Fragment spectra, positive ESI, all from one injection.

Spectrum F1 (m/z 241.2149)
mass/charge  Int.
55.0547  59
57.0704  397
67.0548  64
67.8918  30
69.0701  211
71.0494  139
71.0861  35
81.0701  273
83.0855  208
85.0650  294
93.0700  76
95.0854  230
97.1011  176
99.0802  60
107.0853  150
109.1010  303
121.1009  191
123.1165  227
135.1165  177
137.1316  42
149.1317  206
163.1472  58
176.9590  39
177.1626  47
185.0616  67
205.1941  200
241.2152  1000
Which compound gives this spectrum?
The ion is C15H29O2+. It comes off at 20.5 min.
Peaks: 55.0547 C4H7+ (C11H22O2 lost); 57.0704 C4H9+ (C11H20O2 lost); 67.0548 C5H7+ (C10H22O2 lost); 69.0701 C5H9+ (C10H20O2 lost); 71.0494 C4H7O+ (C11H22O lost); 71.0861 C5H11+ (C10H18O2 lost); 81.0701 C6H9+ (C9H20O2 lost); 83.0855 C6H11+ (C9H18O2 lost); 85.0650 C5H9O+ (C10H20O lost); 93.0700 C7H9+ (C8H20O2 lost); 95.0854 C7H11+ (C8H18O2 lost); 97.1011 C7H13+ (C8H16O2 lost); 99.0802 C6H11O+ (C9H18O lost); 107.0853 C8H11+ (C7H18O2 lost); 109.1010 C8H13+ (C7H16O2 lost); 121.1009 C9H13+ (C6H16O2 lost); 123.1165 C9H15+ (C6H14O2 lost); 137.1316 C10H17+ (C5H12O2 lost); 163.1472 C12H19+ (C3H10O2 lost); 177.1626 C13H21+ (C2H8O2 lost); 205.1941 C15H25+ (2 H2O lost); 241.2152 C15H29O2+ (precursor)

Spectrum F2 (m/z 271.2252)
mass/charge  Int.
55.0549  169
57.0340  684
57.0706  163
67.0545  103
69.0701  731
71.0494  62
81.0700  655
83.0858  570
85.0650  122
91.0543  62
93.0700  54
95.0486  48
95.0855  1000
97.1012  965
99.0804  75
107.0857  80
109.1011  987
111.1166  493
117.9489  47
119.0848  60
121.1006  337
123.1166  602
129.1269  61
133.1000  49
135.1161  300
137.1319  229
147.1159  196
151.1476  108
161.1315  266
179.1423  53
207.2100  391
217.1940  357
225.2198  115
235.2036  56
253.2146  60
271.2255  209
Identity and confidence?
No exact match. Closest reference: FA 18:2;O ([M+H]+ 297.2424), shifted by -26.0157 (-C2H2). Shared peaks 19, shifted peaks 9. Likely C16H30O3, observed as [M+H]+. The scaffold is a hypothesis. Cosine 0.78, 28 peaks. It comes off at 20.2 min.
Peaks: 55.0549 C4H7+; 57.0340 C3H5O+; 57.0706 C4H9+; 67.0545 C5H7+; 69.0701 C5H9+; 71.0494 C4H7O+; 81.0700 C6H9+ (C10H22O3 lost); 83.0858 C6H11+ (C10H20O3 lost); 85.0650 C5H9O+ (C11H22O2 lost); 91.0543 C7H7+ (C9H24O3 lost); 93.0700 C7H9+ (C9H22O3 lost); 95.0855 C7H11+ (C9H20O3 lost); 97.1012 C7H13+ (C9H18O3 lost); 99.0804 C6H11O+ (C10H20O2 lost); 107.0857 C8H11+ (C8H20O3 lost); 109.1011 C8H13+ (C8H18O3 lost); 111.1166 C8H15+ (C8H16O3 lost); 119.0848 C9H11+ (C7H20O3 lost); 121.1006 C9H13+ (C7H18O3 lost); 123.1166 C9H15+ (C7H16O3 lost); 133.1000 C10H13+ (C6H18O3 lost); 135.1161 C10H15+ (C6H16O3 lost); 137.1319 C10H17+ (C6H14O3 lost); 147.1159 C11H15+ (C5H16O3 lost); 217.1940 C16H25+ (3 H2O lost); 271.2255 C16H31O3+ (precursor)

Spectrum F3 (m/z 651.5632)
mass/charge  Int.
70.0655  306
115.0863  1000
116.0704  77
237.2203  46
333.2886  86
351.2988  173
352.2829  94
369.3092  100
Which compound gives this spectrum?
C39H75N2O5+; most likely C39H74N2O5 as [M+H]+. No structure assigned. It comes off at 20.7 min.
Ranked candidates for C39H74N2O5 [M+H]+: CCCCCCCCC=CCCCCCCCC(=O)OC(CCCCCCCCCCCCC)CC(=O)NC(CCCN)C(=O)O (in silico) (0.09); CCCCCCCCC=CCCCCCCCC(=O)OC(CCCCCCCC)CCCCCCC(=O)NC(CCCN)C(=O)O (0.07); something else (0.84)
Peaks: 70.0655 C4H8N+; 115.0863 C5H11N2O+; 116.0704 C5H10NO2+; 237.2203 C16H29O+; 333.2886 C21H37N2O+; 351.2988 C21H39N2O2+; 352.2829 C21H38NO3+; 369.3092 C21H41N2O3+

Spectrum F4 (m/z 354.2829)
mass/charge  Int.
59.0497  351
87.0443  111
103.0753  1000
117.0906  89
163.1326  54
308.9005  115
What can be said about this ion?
C17H40NO6+; most likely C17H36O6 as [M+NH4]+. No structure assigned. Class: Organooxygen compounds. It comes off at 20.5 min.
Ranked candidates for C17H36O6 [M+NH4]+: CCCCOCCOCCOCOCCOCCOCCCC (0.34); something else (0.66)
Peaks: 59.0497 C3H7O+; 87.0443 C4H7O2+; 103.0753 C5H11O2+; 117.0906 C6H13O2+; 163.1326 C8H19O3+ (C9H21NO3 lost)

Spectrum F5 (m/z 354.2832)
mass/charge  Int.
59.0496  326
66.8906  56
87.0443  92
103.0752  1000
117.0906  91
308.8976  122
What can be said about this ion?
C17H40NO6+; most likely C17H36O6 as [M+NH4]+. No structure assigned. It comes off at 20.7 min.
Ranked candidates for C17H36O6 [M+NH4]+: CCCCOCCOCCOCOCCOCCOCCCC (0.33); something else (0.67)
Peaks: 59.0496 C3H7O+; 87.0443 C4H7O2+; 103.0752 C5H11O2+; 117.0906 C6H13O2+

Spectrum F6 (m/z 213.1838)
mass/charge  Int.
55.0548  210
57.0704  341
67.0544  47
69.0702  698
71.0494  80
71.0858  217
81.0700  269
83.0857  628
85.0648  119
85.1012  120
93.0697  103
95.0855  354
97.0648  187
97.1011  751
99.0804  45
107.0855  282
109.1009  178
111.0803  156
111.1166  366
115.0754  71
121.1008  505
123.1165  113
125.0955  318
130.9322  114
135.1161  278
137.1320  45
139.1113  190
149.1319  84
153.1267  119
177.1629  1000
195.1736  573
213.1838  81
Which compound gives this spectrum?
The ion is C13H25O2+. It comes off at 20.8 min.
Ranked candidates: 13-Hydroxytridecanoic acid, O=C(O)CCCCCCCCCCCCO as [M+H-H2O]+ (0.04); delta-Tridecalactone, CCCCCCCCC1CCCC(=O)O1 as [M+H]+ (0.04); 8-hydroxytridecanoic acid, CCCCCC(O)CCCCCCC(=O)O as [M+H-H2O]+ (0.03); something else (0.89)
Peaks: 55.0548 C4H7+ (C9H18O2 lost); 57.0704 C4H9+ (C9H16O2 lost); 67.0544 C5H7+ (C8H18O2 lost); 69.0702 C5H9+ (C8H16O2 lost); 71.0494 C4H7O+ (C9H18O lost); 71.0858 C5H11+ (C8H14O2 lost); 81.0700 C6H9+ (C7H16O2 lost); 83.0857 C6H11+ (C7H14O2 lost); 85.0648 C5H9O+ (C8H16O lost); 85.1012 C6H13+ (C7H12O2 lost); 93.0697 C7H9+ (C6H16O2 lost); 95.0855 C7H11+ (C6H14O2 lost); 97.0648 C6H9O+ (C7H16O lost); 97.1011 C7H13+ (C6H12O2 lost); 99.0804 C6H11O+ (C7H14O lost); 107.0855 C8H11+ (C5H14O2 lost); 109.1009 C8H13+ (C5H12O2 lost); 111.0803 C7H11O+ (C6H14O lost); 111.1166 C8H15+ (C5H10O2 lost); 115.0754 C6H11O2+ (C7H14 lost); 123.1165 C9H15+ (C4H10O2 lost); 125.0955 C8H13O+ (C5H12O lost); 135.1161 C10H15+ (C3H10O2 lost); 137.1320 C10H17+ (C3H8O2 lost); 139.1113 C9H15O+ (C4H10O lost); 149.1319 C11H17+ (C2H8O2 lost); 153.1267 C10H17O+ (C3H8O lost); 177.1629 C13H21+ (2 H2O lost); 195.1736 C13H23O+ (H2O lost); 213.1838 C13H25O2+ (precursor)

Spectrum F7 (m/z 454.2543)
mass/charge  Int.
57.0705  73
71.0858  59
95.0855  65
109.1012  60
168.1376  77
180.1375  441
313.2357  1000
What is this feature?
C20H41NO8P+; most likely C20H40NO8P as [M+H]+. No structure assigned. It comes off at 20.5 min.
Ranked candidates for C20H40NO8P [M+H]+: CCCCCCCCCCCCCC(=O)OCC(COP(=O)(O)OCCN)OC=O (in silico) (0.14); something else (0.86)
Peaks: 57.0705 C4H9+; 71.0858 C5H11+; 95.0855 C7H11+; 109.1012 C8H13+; 168.1376 C10H18NO+; 180.1375 C11H18NO+; 313.2357 C18H33O4+ (C2H8NO4P lost)

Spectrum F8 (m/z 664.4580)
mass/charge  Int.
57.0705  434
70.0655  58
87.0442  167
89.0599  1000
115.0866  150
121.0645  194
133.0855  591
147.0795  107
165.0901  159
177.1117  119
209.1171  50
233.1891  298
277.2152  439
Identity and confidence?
The ion is C34H66NO11+. It comes off at 20.1 min.
Peaks: 57.0705 C4H9+; 87.0442 C4H7O2+; 89.0599 C4H9O2+; 121.0645 C8H9O+; 133.0855 C6H13O3+; 147.0795 C10H11O+; 165.0901 C10H13O2+; 177.1117 C8H17O4+; 209.1171 C12H17O3+; 233.1891 C16H25O+; 277.2152 C18H29O2+

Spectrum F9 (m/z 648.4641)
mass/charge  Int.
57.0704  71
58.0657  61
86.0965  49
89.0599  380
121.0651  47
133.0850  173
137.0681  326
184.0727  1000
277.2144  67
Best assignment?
Unassigned. It comes off at 20.3 min.

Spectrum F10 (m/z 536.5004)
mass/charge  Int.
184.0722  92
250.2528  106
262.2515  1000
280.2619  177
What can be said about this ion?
C34H66NO3+; most likely C34H65NO3 as [M+H]+. No structure assigned. It comes off at 20.4 min.
Peaks: 250.2528 C17H32N+; 262.2515 C18H32N+

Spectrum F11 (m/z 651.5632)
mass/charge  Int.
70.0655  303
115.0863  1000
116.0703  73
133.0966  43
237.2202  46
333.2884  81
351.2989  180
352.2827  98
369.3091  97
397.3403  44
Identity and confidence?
C39H75N2O5+; most likely C39H74N2O5 as [M+H]+. No structure assigned. It comes off at 20.5 min.
Ranked candidates for C39H74N2O5 [M+H]+: CCCCCCCCC=CCCCCCCCC(=O)OC(CCCCCCCCCCCCC)CC(=O)NC(CCCN)C(=O)O (in silico) (0.09); CCCCCCCCC=CCCCCCCCC(=O)OC(CCCCCCCC)CCCCCCC(=O)NC(CCCN)C(=O)O (0.07); something else (0.84)
Peaks: 70.0655 C4H8N+; 115.0863 C5H11N2O+; 116.0703 C5H10NO2+; 133.0966 C5H13N2O2+; 237.2202 C16H29O+; 333.2884 C21H37N2O+; 351.2989 C21H39N2O2+; 352.2827 C21H38NO3+

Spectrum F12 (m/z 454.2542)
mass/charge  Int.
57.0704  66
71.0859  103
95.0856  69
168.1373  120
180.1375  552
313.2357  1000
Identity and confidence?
C20H41NO8P+; most likely C20H40NO8P as [M+H]+. No structure assigned. It comes off at 20.7 min.
Ranked candidates for C20H40NO8P [M+H]+: CCCCCCCCCCCCCC(=O)OCC(COP(=O)(O)OCCN)OC=O (in silico) (0.14); something else (0.86)
Peaks: 57.0704 C4H9+; 71.0859 C5H11+; 95.0856 C7H11+; 168.1373 C10H18NO+; 180.1375 C11H18NO+; 313.2357 C18H33O4+ (C2H8NO4P lost)

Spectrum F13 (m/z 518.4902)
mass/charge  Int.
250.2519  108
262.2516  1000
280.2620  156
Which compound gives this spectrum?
C34H64NO2+; most likely C34H65NO3 as [M+H-H2O]+. No structure assigned. It comes off at 20.7 min.
Peaks: 250.2519 C17H32N+; 262.2516 C18H32N+; 280.2620 C18H34NO+

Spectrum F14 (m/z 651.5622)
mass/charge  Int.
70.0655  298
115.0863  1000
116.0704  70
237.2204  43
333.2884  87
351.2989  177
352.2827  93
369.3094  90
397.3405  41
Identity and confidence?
C39H75N2O5+; most likely C39H74N2O5 as [M+H]+. No structure assigned. Class: Carboxylic acids and derivatives. It comes off at 20.3 min.
Ranked candidates for C39H74N2O5 [M+H]+: CCCCCCCCC=CCCCCCCCC(=O)OC(CCCCCCCCCCCCC)CC(=O)NC(CCCN)C(=O)O (in silico) (0.09); CCCCCCCCC=CCCCCCCCC(=O)OC(CCCCCCCC)CCCCCCC(=O)NC(CCCN)C(=O)O (0.07); something else (0.84)
Peaks: 70.0655 C4H8N+; 115.0863 C5H11N2O+; 116.0704 C5H10NO2+; 237.2204 C16H29O+; 333.2884 C21H37N2O+; 351.2989 C21H39N2O2+; 352.2827 C21H38NO3+; 369.3094 C21H41N2O3+; 397.3405 C23H45N2O3+

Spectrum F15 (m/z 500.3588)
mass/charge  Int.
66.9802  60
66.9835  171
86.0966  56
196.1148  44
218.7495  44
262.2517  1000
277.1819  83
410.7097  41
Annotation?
No confident match or formula. It comes off at 20.1 min.

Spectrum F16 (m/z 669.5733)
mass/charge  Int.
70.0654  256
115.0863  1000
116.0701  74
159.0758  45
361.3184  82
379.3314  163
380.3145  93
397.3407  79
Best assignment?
C39H77N2O6+; most likely C39H76N2O6 as [M+H]+. No structure assigned. Class: Carboxylic acids and derivatives. It comes off at 20.4 min.
Ranked candidates for C39H76N2O6 [M+H]+: CCCCCCCCCCCCCCCC(CC(=O)NC(CCCN)C(=O)O)OC(=O)CC(O)CCCCCCCCCCCCC (in silico) (0.06); CC(C)CCCCCCCCCCCC(O)CC(=O)OC(CCCCCCCCCCCC(C)C)CC(=O)NC(CCCN)C(=O)O (in silico) (0.04); something else (0.90)
Peaks: 70.0654 C4H8N+; 115.0863 C5H11N2O+; 116.0701 C5H10NO2+; 159.0758 C6H11N2O3+; 379.3314 C23H43N2O2+; 380.3145 C23H42NO3+; 397.3407 C23H45N2O3+

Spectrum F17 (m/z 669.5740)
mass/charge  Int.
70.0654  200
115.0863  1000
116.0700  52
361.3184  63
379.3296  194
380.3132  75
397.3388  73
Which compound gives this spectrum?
C39H77N2O6+; most likely C39H76N2O6 as [M+H]+. No structure assigned. Class: Carboxylic acids and derivatives. It comes off at 20.7 min.
Ranked candidates for C39H76N2O6 [M+H]+: CCCCCCCCCCCCCCCC(CC(=O)NC(CCCN)C(=O)O)OC(=O)CC(O)CCCCCCCCCCCCC (in silico) (0.06); CC(C)CCCCCCCCCCCC(O)CC(=O)OC(CCCCCCCCCCCC(C)C)CC(=O)NC(CCCN)C(=O)O (in silico) (0.04); something else (0.90)
Peaks: 70.0654 C4H8N+; 115.0863 C5H11N2O+; 116.0700 C5H10NO2+

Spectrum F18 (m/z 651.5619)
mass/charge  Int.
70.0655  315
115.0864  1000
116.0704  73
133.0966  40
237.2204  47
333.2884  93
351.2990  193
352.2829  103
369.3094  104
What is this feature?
C39H75N2O5+; most likely C39H74N2O5 as [M+H]+. No structure assigned. It comes off at 20.1 min.
Ranked candidates for C39H74N2O5 [M+H]+: CCCCCCCCC=CCCCCCCCC(=O)OC(CCCCCCCCCCCCC)CC(=O)NC(CCCN)C(=O)O (in silico) (0.09); CCCCCCCCC=CCCCCCCCC(=O)OC(CCCCCCCC)CCCCCCC(=O)NC(CCCN)C(=O)O (0.07); something else (0.84)
Peaks: 70.0655 C4H8N+; 115.0864 C5H11N2O+; 116.0704 C5H10NO2+; 133.0966 C5H13N2O2+; 237.2204 C16H29O+; 333.2884 C21H37N2O+; 351.2990 C21H39N2O2+; 352.2829 C21H38NO3+; 369.3094 C21H41N2O3+

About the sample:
Organism or sample type: Polaribacter porphyrae
Acquired on: Q Exactive Plus
Preparation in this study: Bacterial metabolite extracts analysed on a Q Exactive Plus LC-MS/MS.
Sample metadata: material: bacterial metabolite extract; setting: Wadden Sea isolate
Project: microbeMASST submission MPI Bremen
Tags: Bacteria, Metabolite extract
